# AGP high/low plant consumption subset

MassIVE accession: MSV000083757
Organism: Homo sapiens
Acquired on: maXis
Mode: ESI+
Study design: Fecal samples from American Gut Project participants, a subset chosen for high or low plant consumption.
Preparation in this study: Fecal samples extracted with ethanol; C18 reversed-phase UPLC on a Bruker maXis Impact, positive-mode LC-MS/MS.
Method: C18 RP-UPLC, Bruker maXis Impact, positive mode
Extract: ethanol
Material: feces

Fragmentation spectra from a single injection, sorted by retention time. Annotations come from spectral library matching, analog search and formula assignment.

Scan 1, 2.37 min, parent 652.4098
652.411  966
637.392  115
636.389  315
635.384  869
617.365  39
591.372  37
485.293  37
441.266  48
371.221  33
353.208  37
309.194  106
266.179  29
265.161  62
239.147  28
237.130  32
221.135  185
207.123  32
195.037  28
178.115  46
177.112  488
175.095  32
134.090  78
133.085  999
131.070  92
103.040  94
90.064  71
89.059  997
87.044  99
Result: C28H58O15, [M+NH4]+: HO-PEG14-OH or an isomer (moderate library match). OCCOCCOCCOCCOCCOCCOCCOCCOCCOCCOCCOCCOCCOCCO.
Assigned peaks: m/z 87.044 C4H7O2+; m/z 89.059 C4H9O2+; m/z 131.070 C6H11O3+; m/z 133.085 C6H13O3+; m/z 175.095 C8H15O4+; m/z 177.112 C8H17O4+; m/z 309.194 C17H27NO4+•; m/z 652.411 C28H62NO15+ precursor

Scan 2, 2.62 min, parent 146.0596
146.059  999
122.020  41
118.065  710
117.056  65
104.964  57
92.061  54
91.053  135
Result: Ion formula C9H8NO+; adduct and structure open. Confidence 1.00.
Assigned peaks: m/z 91.053 C7H7+; m/z 118.065 C8H8N+; m/z 146.059 C9H8NO+ precursor

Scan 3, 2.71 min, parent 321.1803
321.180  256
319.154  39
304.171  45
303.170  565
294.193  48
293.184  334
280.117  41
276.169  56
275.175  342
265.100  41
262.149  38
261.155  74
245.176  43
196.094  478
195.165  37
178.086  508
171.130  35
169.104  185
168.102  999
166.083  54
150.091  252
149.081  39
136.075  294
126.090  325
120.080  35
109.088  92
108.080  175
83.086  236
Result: C17H25N2O4+; most likely C17H24N2O4 as [M+H]+. No structure assigned. Confidence 0.89.
Assigned peaks: m/z 83.086 C6H11+; m/z 108.080 C7H10N+; m/z 126.090 C7H12NO+; m/z 136.075 C8H10NO+; m/z 150.091 C9H12NO+; m/z 168.102 C9H14NO2+; m/z 178.086 C10H12NO2+; m/z 275.175 C16H23N2O2+; m/z 303.170 C17H23N2O3+; m/z 321.180 C17H25N2O4+ precursor

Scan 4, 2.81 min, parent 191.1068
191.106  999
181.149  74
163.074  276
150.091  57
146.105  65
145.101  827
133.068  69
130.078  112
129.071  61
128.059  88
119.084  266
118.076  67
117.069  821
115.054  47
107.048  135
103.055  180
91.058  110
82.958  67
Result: Ion formula C12H15O2+; adduct and structure open. May be an in-source fragment. Confidence 0.94.
Assigned peaks: m/z 103.055 C8H7+; m/z 107.048 C7H7O+; m/z 115.054 C9H7+; m/z 117.069 C9H9+; m/z 130.078 C10H10+•; m/z 145.101 C11H13+; m/z 191.106 C12H15O2+ precursor

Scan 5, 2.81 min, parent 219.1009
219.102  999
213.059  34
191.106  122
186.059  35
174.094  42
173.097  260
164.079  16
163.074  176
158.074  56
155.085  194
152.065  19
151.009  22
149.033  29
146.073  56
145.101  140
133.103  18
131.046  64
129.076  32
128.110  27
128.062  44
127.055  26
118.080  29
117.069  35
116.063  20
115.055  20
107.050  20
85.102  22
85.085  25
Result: Ion formula C13H15O3+; adduct and structure open. Confidence 1.00.
Assigned peaks: m/z 115.055 C9H7+; m/z 117.069 C9H9+; m/z 128.062 C10H8+•; m/z 145.101 C11H13+; m/z 146.073 C10H10O+•; m/z 155.085 C12H11+; m/z 163.074 C10H11O2+; m/z 173.097 C12H13O+; m/z 191.106 C12H15O2+; m/z 219.102 C13H15O3+ precursor

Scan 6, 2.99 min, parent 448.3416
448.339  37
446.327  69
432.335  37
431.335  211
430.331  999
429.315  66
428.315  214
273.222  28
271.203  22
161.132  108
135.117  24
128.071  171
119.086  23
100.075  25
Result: Ion formula C27H46NO4+; adduct and structure open. Confidence 1.00.
Assigned peaks: m/z 128.071 C6H10NO2+; m/z 161.132 C12H17+; m/z 430.331 C27H44NO3+; m/z 448.339 C27H46NO4+ precursor

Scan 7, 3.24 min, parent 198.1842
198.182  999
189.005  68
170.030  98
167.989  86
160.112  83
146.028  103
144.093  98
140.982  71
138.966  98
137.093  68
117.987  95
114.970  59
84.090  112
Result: Not annotated.

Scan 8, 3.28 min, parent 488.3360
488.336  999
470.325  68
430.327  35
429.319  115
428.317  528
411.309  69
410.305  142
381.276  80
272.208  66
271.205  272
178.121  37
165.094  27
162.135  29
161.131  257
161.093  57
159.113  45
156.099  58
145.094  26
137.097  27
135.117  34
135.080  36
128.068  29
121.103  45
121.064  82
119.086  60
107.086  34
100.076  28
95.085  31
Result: C29H46NO5+; most likely C29H45NO5 as [M+H]+. No structure assigned. Confidence 0.93.
Assigned peaks: m/z 95.085 C7H11+; m/z 100.076 C5H10NO+; m/z 107.086 C8H11+; m/z 119.086 C9H11+; m/z 121.064 C8H9O+; m/z 135.080 C9H11O+; m/z 135.117 C10H15+; m/z 137.097 C9H13O+; m/z 161.131 C12H17+; m/z 271.205 C19H27O+; m/z 381.276 C26H37O2+; m/z 410.305 C27H40NO2+; m/z 428.317 C27H42NO3+; m/z 470.325 C29H44NO4+; m/z 488.336 C29H46NO5+ precursor
